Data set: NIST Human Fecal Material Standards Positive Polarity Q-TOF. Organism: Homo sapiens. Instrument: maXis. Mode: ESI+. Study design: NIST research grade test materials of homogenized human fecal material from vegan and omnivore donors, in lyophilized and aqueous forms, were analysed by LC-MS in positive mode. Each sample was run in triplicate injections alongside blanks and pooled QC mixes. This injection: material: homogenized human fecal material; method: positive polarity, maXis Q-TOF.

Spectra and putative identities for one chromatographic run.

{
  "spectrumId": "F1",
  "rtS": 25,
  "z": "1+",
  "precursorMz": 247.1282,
  "peakList": {"72.0805": [302, "C4H10N+ (loss of C6H9NO5)"],"84.0434": [1000, "C4H6NO+ (loss of C6H13NO4)"],"84.0790": [170, "C5H10N+ (loss of C5H9NO5)"],"86.0956": [309, "C5H12N+ (loss of C5H7NO5)"],"100.0758": [118, "C5H10NO+ (loss of C5H9NO4)"],"102.0542": [180, "C4H8NO2+ (loss of C6H11NO3)"],"110.0205": 99,"110.0611": 102,"116.0685": [296, "C5H10NO2+ (loss of C5H9NO3)"],"118.0840": [146, "C5H12NO2+ (loss of C5H7NO3)"],"120.0798": 654,"121.0823": 370,"138.0891": [101, "C8H12NO+ (loss of C2H7NO4)"],"141.0999": [151, "C7H13N2O+ (loss of C3H6O4)"],"166.0840": [222, "C9H12NO2+ (loss of CH7NO3)"],"183.1123": [393, "C9H15N2O2+ (loss of CH2O2 + H2O)"],"200.1263": 102,"245.1530": 135}
}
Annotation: Likely formula C10H18N2O5 ([M+H]+, ion C10H19N2O5+). Class: Carboxylic acids and derivatives.
Ranked candidates for C10H18N2O5 [M+H]+: 44% H-glu-val-oh, CC(C)C(NC(=O)C(N)CCC(=O)O)C(=O)O; 5% gamma-glutamylvaline, CC(C)C(NC(=O)CCC(N)C(=O)O)C(=O)O; 4% 4-amino-5-[[(1S)-1-carboxybutyl]amino]-5-oxopentanoic acid, CCCC(NC(=O)C(N)CCC(=O)O)C(=O)O; 47% something else

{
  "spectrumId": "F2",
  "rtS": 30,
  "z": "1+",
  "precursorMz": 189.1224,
  "peakList": {"70.0647": [51, "C4H8N+ (loss of C4H9NO3)"],"72.0789": 44,"75.0573": 46,"84.0805": [196, "C5H10N+ (loss of C3H7NO3)"],"86.0959": [1000, "C5H12N+ (loss of C3H5NO3)"],"96.0795": [99, "C6H10N+ (loss of C2H7NO3)"],"115.0526": 47,"117.0558": 49,"118.0667": 49,"120.0850": 48,"124.0731": 48,"126.0896": [85, "C7H12NO+ (loss of CH5NO2)"],"132.0999": [76, "C6H14NO2+ (loss of C2H3NO)"],"134.0596": 49,"143.0637": 45,"145.0745": 102,"160.0745": 93,"162.0542": 73}
}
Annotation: Likely formula C8H16N2O3 ([M+H]+, ion C8H17N2O3+).

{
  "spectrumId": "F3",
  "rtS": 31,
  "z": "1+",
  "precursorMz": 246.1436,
  "peakList": {"84.0795": 20,"86.0957": 22,"100.0745": 33,"103.0526": [117, "C8H7+ (loss of C2H13N3O4)"],"107.0475": 31,"110.0222": 32,"113.1056": 26,"120.0794": 1000,"121.0829": 82,"131.0485": 27,"141.1003": [53, "C7H13N2O+ (loss of C3H7NO3)"],"166.0854": [137, "C9H12NO2+ (loss of CH8N2O2)"]}
}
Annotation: Likely formula C10H19N3O4 ([M+H]+, ion C10H20N3O4+). Class: Carboxylic acids and derivatives.
Ranked candidates for C10H19N3O4 [M+H]+: 27% Asn-Leu, CC(C)CC(NC(=O)C(N)CC(N)=O)C(=O)O; 73% something else

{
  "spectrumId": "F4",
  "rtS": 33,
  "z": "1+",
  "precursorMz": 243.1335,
  "peakList": {"86.0951": 24,"100.0747": 30,"103.0530": [124, "C8H7+ (loss of C3H12N2O4)"],"107.0480": 27,"113.1066": 21,"120.0794": 1000,"121.0827": 101,"126.0903": 22,"127.0494": [49, "C5H7N2O2+ (loss of C6H12O2)"],"131.0481": 34,"141.1001": [48, "C7H13N2O+ (loss of C4H6O3)"],"166.0853": [135, "C9H12NO2+ (loss of C2H7NO2)"],"241.1535": 38}
}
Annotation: Composition C11H19N2O4+; not identified further. Class: Carboxylic acids and derivatives.

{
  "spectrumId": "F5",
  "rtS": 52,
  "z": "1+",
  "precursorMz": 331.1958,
  "peakList": {"72.0815": 291,"84.0429": [208, "C4H6NO+"],"84.0796": [410, "C5H10N+"],"86.0955": [1000, "C5H12N+"],"110.0687": 248,"127.0859": [304, "C6H11N2O+"],"129.0999": [332, "C6H13N2O+"],"132.1017": [261, "C6H14NO2+ (loss of C8H13N3O3)"],"141.1004": [445, "C7H13N2O+ (loss of C7H14N2O4)"],"149.0582": [315, "C9H9O2+ (loss of C5H18N4O3)"],"154.0978": 299,"155.0803": [256, "C7H11N2O2+ (loss of C7H16N2O3)"],"169.0940": 333,"185.1627": [295, "C10H21N2O+ (loss of C4H6N2O4)"],"186.1224": [542, "C8H16N3O2+ (loss of C6H11NO3)"],"187.1067": [215, "C8H15N2O3+ (loss of C6H12N2O2)"],"217.1182": [229, "C12H15N3O+•"],"329.1787": 478}
}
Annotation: Likely formula C14H26N4O5 ([M+H]+, ion C14H27N4O5+).

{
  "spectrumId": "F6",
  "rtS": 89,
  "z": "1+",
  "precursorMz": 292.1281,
  "peakList": {"84.0798": [134, "C5H10N+"],"86.0964": [95, "C5H12N+"],"91.0539": [178, "C7H7+"],"110.0697": [137, "C5H8N3+ (loss of C9H10O4)"],"114.0540": [76, "C5H8NO2+ (loss of C9H10N2O2)"],"119.0474": [226, "C8H7O+ (loss of C6H11N3O3)"],"120.0796": 635,"121.0833": 91,"132.0787": [136, "C9H10N+ (loss of C5H8N2O4)"],"136.0749": [1000, "C8H10NO+ (loss of C6H8N2O3)"],"144.0786": [113, "C10H10N+ (loss of C4H8N2O4)"],"146.0604": 168,"174.0525": [87, "C10H8NO2+ (loss of C4H10N2O2)"],"188.0693": [128, "C11H10NO2+ (loss of C3H8N2O2)"],"191.1157": [82, "C11H15N2O+ (loss of C3H3NO3)"],"195.1109": [232, "C10H15N2O2+ (loss of C4H3NO2)"],"231.1108": [85, "C13H15N2O2+ (loss of CH3NO2)"],"260.1021": [216, "C13H14N3O3+ (loss of CH4O)"]}
}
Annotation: Composition C14H18N3O4+; not identified further.

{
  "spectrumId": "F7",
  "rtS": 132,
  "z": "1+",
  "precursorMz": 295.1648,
  "peakList": {"83.0484": 24,"86.0957": [26, "C5H12N+"],"91.0539": [38, "C7H7+"],"95.0586": [50, "C5H7N2+"],"97.0756": 36,"101.0587": [77, "C5H9O2+ (loss of C10H14N2O2)"],"119.0470": [46, "C8H7O+ (loss of C7H16N2O3)"],"120.0793": 37,"121.0747": 33,"129.1011": [30, "C6H13N2O+ (loss of C9H10O3)"],"133.0746": [169, "C8H9N2+ (loss of C7H14O4)"],"136.0741": [228, "C8H10NO+ (loss of C7H13NO3)"],"137.0768": 20,"177.1021": 79,"195.1117": [873, "C10H15N2O2+ (loss of C5H8O2)"],"196.1144": 84,"197.1265": [59, "C10H17N2O2+ (loss of C5H6O2)"],"295.1651": [1000, "C15H23N2O4+ (precursor)"]}
}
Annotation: C15H22N2O4, [M+H]+: H-Tyr-Ile-OH or an isomer (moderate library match). CCC(C)C(NC(=O)C(N)Cc1ccc(O)cc1)C(=O)O. Compound class: Carboxylic acids and derivatives.

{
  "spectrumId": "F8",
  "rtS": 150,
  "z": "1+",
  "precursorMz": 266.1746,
  "peakList": {"84.0801": [208, "C5H10N+ (loss of C10H14O3)"],"91.0527": [77, "C7H7+ (loss of C8H17NO3)"],"93.0559": [130, "C6H7N+•"],"94.0632": [122, "C6H8N+ (loss of C9H16O3)"],"103.0533": [129, "C8H7+ (loss of C7H17NO3)"],"106.0637": [110, "C7H8N+ (loss of C8H16O3)"],"110.0697": 86,"119.0162": 104,"120.0796": 442,"121.0818": 227,"122.0712": [98, "C8H10O+•"],"130.0645": [85, "C9H8N+ (loss of C6H16O3)"],"147.0914": 87,"176.1408": [339, "C12H18N+ (loss of C3H6O3)"],"204.1368": [741, "C13H18NO+ (loss of C2H6O2)"],"205.1386": 187,"222.1466": [96, "C13H20NO2+ (loss of C2H4O)"],"266.1743": [1000, "C15H24NO3+ (precursor)"]}
}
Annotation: Composition C15H24NO3+; not identified further.

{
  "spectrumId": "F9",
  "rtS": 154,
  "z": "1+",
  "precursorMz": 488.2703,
  "peakList": {"72.0803": [108, "C4H10N+"],"86.0953": [279, "C5H12N+"],"102.0535": [211, "C4H8NO2+"],"120.0799": 101,"129.1006": [221, "C6H13N2O+"],"132.1006": [292, "C6H14NO2+"],"136.0750": [160, "C8H10NO+"],"143.1162": [1000, "C7H15N2O+"],"169.0599": [147, "C7H9N2O3+"],"171.1119": [440, "C8H15N2O2+"],"187.0706": [122, "C7H11N2O4+"],"189.1221": [316, "C8H17N2O3+"],"201.1212": [170, "C9H17N2O3+"],"215.1385": [146, "C10H19N2O3+"],"231.0968": [153, "C9H15N2O5+"],"254.1498": 167,"259.0924": 100,"300.1550": [216, "C18H22NO3+ (loss of C3H16N4O5)"]}
}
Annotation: Likely formula C21H37N5O8 ([M+H]+, ion C21H38N5O8+).

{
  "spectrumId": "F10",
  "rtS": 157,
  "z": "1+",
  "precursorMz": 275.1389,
  "peakList": {"84.0798": [175, "C5H10N+ (loss of C10H9NO3)"],"86.0955": [93, "C5H12N+ (loss of C10H7NO3)"],"103.0528": [159, "C8H7+ (loss of C7H12N2O3)"],"112.0748": [59, "C6H10NO+ (loss of C9H9NO2)"],"120.0791": 1000,"130.0637": [511, "C9H8N+ (loss of C6H11NO3)"],"156.0778": 107,"157.0744": [83, "C10H9N2+ (loss of C5H10O3)"],"159.0907": [62, "C10H11N2+ (loss of C5H8O3)"],"184.0745": [173, "C12H10NO+ (loss of C3H9NO2)"],"202.0596": [141, "C12H10O3+•"],"202.0829": 103,"209.1066": [171, "C14H13N2+ (loss of CH6O3)"],"210.1122": 58,"228.0395": 100,"246.0507": 100,"257.1275": [104, "C15H17N2O2+ (loss of H2O)"],"273.0609": 57}
}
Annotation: Likely formula C15H18N2O3 ([M+H]+, ion C15H19N2O3+).

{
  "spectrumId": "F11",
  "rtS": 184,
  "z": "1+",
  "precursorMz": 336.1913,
  "peakList": {"84.0796": [58, "C5H10N+"],"86.0954": [459, "C5H12N+"],"110.0705": [66, "C5H8N3+"],"120.0793": 1000,"121.0832": 74,"126.0889": 51,"129.1009": [51, "C6H13N2O+"],"133.0635": [59, "C9H9O+"],"143.1166": [594, "C7H15N2O+ (loss of C10H11NO3)"],"151.0374": [70, "C8H7O3+ (loss of C9H19N3O)"],"166.0858": [139, "C9H12NO2+ (loss of C8H14N2O2)"],"177.1021": 107,"180.1023": 51,"196.0974": 85,"212.1285": 50,"214.1070": [62, "C10H16NO4+ (loss of C7H10N2)"],"220.1343": 86,"320.1877": 52}
}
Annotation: Likely formula C17H25N3O4 ([M+H]+, ion C17H26N3O4+).
Ranked candidates for C17H25N3O4 [M+H]+: 30% Gly-Leu-Phe, CC(C)CC(NC(=O)CN)C(=O)NC(Cc1ccccc1)C(=O)O; 17% Leu-Gly-Phe, CC(C)CC(N)C(=O)NCC(=O)NC(Cc1ccccc1)C(=O)O; 53% something else

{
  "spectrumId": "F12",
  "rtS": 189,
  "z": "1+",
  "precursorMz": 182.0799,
  "peakList": {"91.0512": 136,"93.0695": [48, "C7H9+ (loss of C2H3NO3)"],"120.0789": 97,"121.0850": 41,"122.0590": [54, "C7H8NO+ (loss of C2H4O2)"],"136.0745": [1000, "C8H10NO+ (loss of CH2O2)"],"137.0785": 57,"164.0701": [65, "C9H10NO2+ (loss of H2O)"],"165.0777": 36}
}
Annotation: Likely formula C9H11NO3 ([M+H]+, ion C9H12NO3+).

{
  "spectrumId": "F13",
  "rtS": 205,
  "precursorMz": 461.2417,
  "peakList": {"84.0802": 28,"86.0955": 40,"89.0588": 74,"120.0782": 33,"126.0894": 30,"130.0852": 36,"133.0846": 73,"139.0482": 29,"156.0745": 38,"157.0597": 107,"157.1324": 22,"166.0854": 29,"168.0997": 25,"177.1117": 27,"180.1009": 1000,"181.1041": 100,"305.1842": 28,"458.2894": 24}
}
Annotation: Unknown.

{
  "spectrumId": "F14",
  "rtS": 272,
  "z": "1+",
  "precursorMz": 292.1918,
  "peakList": {"81.0677": 54,"91.0545": [54, "C7H7+"],"93.0693": [66, "C7H9+ (loss of C10H17NO3)"],"105.0324": [46, "C7H5O+ (loss of C10H21NO2)"],"105.0706": 45,"108.0779": 177,"122.0928": 39,"123.0423": [1000, "C7H7O2+ (loss of C10H19NO)"],"124.0441": 69,"135.0803": [51, "C9H11O+ (loss of C8H15NO2)"],"135.1157": [107, "C10H15+ (loss of C7H11NO3)"],"137.0585": [442, "C8H9O2+ (loss of C9H17NO)"],"145.0629": [47, "C10H9O+ (loss of C7H17NO2)"],"151.1105": 37,"163.1166": 38,"166.0837": [63, "C9H12NO2+ (loss of C8H14O)"],"168.1018": 155,"175.1121": 38}
}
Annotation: Composition C17H26NO3+; not identified further.

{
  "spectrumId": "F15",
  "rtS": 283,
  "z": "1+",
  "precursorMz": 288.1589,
  "peakList": {"113.0578": 40,"115.0523": [70, "C9H7+ (loss of C8H15NO3)"],"119.0850": [40, "C9H11+ (loss of C8H11NO3)"],"121.0963": 29,"135.0428": [1000, "C8H7O2+ (loss of C9H15NO)"],"136.0473": 76,"138.0904": [284, "C8H12NO+ (loss of C9H10O2)"],"139.0938": 30,"140.1051": 29,"143.0471": [100, "C10H7O+ (loss of C7H15NO2)"],"153.1139": 37,"161.0600": 38,"171.0418": [116, "C11H7O2+ (loss of C6H15NO)"],"173.0564": 35,"201.0531": [406, "C12H9O3+ (loss of C5H13N)"],"202.0560": 60,"286.1425": 67,"288.1586": [276, "C17H22NO3+ (precursor)"]}
}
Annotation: Likely formula C17H21NO3 ([M+H]+, ion C17H22NO3+). Class: Benzodioxoles.

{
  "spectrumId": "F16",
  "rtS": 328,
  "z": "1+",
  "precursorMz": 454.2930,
  "peakList": {"95.0851": [105, "C7H11+"],"105.0692": [127, "C8H9+"],"133.0623": 120,"133.0997": [100, "C10H13+"],"135.0800": [83, "C9H11O+"],"135.1159": [81, "C10H15+"],"155.0084": [68, "C3H8O5P+"],"161.0575": [70, "C10H9O2+"],"165.0894": [295, "C10H13O2+"],"175.1094": [67, "C12H15O+"],"175.1488": 86,"189.1620": [84, "C14H21+"],"193.0854": [1000, "C11H13O3+"],"194.0881": 143,"201.1624": [78, "C15H21+"],"282.2779": [123, "C18H36NO+ (loss of C3H9O6P)"],"313.2733": 650,"314.2765": 128}
}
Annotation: lysophosphatidylethanolamine; LPE 16:0; C21H44NO7P; [M+H]+. Branching and the place of the chain on the backbone are not determined.

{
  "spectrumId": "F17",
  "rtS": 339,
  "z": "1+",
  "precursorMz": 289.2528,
  "peakList": {"81.0695": [545, "C6H9+"],"93.0680": [429, "C7H9+ (loss of C13H24O)"],"95.0843": [1000, "C7H11+ (loss of C13H22O)"],"105.0677": 337,"107.0841": [665, "C8H11+ (loss of C12H22O)"],"109.1010": [362, "C8H13+ (loss of C12H20O)"],"119.0839": [314, "C9H11+ (loss of C11H22O)"],"121.1001": [412, "C9H13+ (loss of C11H20O)"],"133.1006": [337, "C10H13+ (loss of C10H20O)"],"135.1154": [529, "C10H15+ (loss of C10H18O)"],"147.1162": [266, "C11H15+ (loss of C9H18O)"],"149.1322": [360, "C11H17+ (loss of C9H16O)"],"159.1180": 258,"161.1315": [302, "C12H17+ (loss of C8H16O)"],"163.1470": [274, "C12H19+ (loss of C8H14O)"],"175.1471": [226, "C13H19+ (loss of C7H14O)"],"187.1475": [182, "C14H19+ (loss of C6H14O)"],"271.2422": 188}
}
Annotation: Composition C20H33O+; not identified further.

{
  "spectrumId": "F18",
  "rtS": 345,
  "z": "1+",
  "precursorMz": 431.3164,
  "peakList": {"109.1000": [74, "C8H13+"],"121.0994": [127, "C9H13+"],"133.1011": [128, "C10H13+"],"145.0998": [198, "C11H13+"],"147.1151": [193, "C11H15+"],"157.0995": [169, "C12H13+"],"159.1158": [200, "C12H15+"],"161.1320": [123, "C12H17+"],"175.1096": [74, "C12H15O+"],"197.1295": [76, "C15H17+"],"253.1943": [833, "C19H25+ (loss of C8H18O4)"],"254.1984": 167,"255.2089": [397, "C19H27+ (loss of C8H16O4)"],"271.2051": [1000, "C19H27O+ (loss of C8H16O3)"],"272.2085": 203,"273.2209": 281,"355.2624": [91, "C24H35O2+ (loss of C3H8O2)"],"413.3034": [152, "C27H41O3+ (loss of H2O)"]}
}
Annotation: Composition C27H43O4+; not identified further.

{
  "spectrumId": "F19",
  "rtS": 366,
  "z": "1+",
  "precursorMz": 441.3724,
  "peakList": {"95.0840": [723, "C7H11+"],"107.0842": [629, "C8H11+"],"109.1000": [483, "C8H13+"],"119.0842": [451, "C9H11+"],"121.0991": [622, "C9H13+"],"135.1156": [717, "C10H15+"],"147.1159": [466, "C11H15+"],"149.1311": [596, "C11H17+"],"161.1307": [597, "C12H17+"],"163.1466": [1000, "C12H19+"],"165.0898": [709, "C10H13O2+"],"175.1465": [597, "C13H19+"],"189.1623": [484, "C14H21+"],"201.1620": [520, "C15H21+"],"203.1784": [749, "C15H23+"],"215.1788": [664, "C16H23+"],"229.1950": 551,"423.3610": [562, "C30H47O+ (loss of H2O)"]}
}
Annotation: Composition C30H49O2+; not identified further. Class: Prenol lipids.

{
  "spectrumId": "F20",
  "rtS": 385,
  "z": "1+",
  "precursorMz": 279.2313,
  "peakList": {"67.0540": [340, "C5H7+"],"79.0530": [163, "C6H7+"],"81.0693": [693, "C6H9+ (loss of C12H22O2)"],"93.0684": [215, "C7H9+ (loss of C11H22O2)"],"95.0839": [1000, "C7H11+ (loss of C11H20O2)"],"96.0880": 139,"97.0646": [61, "C6H9O+ (loss of C12H22O)"],"105.0681": [87, "C8H9+ (loss of C10H22O2)"],"107.0860": 82,"109.1004": [729, "C8H13+ (loss of C10H18O2)"],"119.0838": [118, "C9H11+ (loss of C9H20O2)"],"121.0993": [98, "C9H13+ (loss of C9H18O2)"],"123.1155": [215, "C9H15+ (loss of C9H16O2)"],"137.1315": [57, "C10H17+ (loss of C8H14O2)"],"145.1002": [66, "C11H13+ (loss of C7H18O2)"],"147.1166": [69, "C11H15+ (loss of C7H16O2)"],"161.1335": 55,"279.2304": [63, "C18H31O2+ (precursor)"]}
}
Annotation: Composition C18H31O2+; not identified further. Class: Fatty Acyls.

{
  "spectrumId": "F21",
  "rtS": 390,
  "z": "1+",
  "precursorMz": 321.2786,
  "peakList": {"67.0545": [169, "C5H7+"],"79.0543": [187, "C6H7+"],"81.0330": [282, "C5H5O+"],"81.0687": [833, "C6H9+"],"91.0522": [304, "C7H7+"],"93.0693": [503, "C7H9+"],"95.0478": [313, "C6H7O+"],"95.0846": [639, "C7H11+"],"105.0691": [157, "C8H9+"],"107.0841": [213, "C8H11+"],"109.0991": [323, "C8H13+"],"113.0578": [1000, "C6H9O2+"],"119.0848": [207, "C9H11+"],"121.1007": [323, "C9H13+"],"131.0839": [237, "C10H11+ (loss of C11H26O2)"],"135.1130": 182,"145.1018": 188,"159.1153": [156, "C12H15+ (loss of C9H22O2)"]}
}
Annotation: Composition C21H37O2+; not identified further.
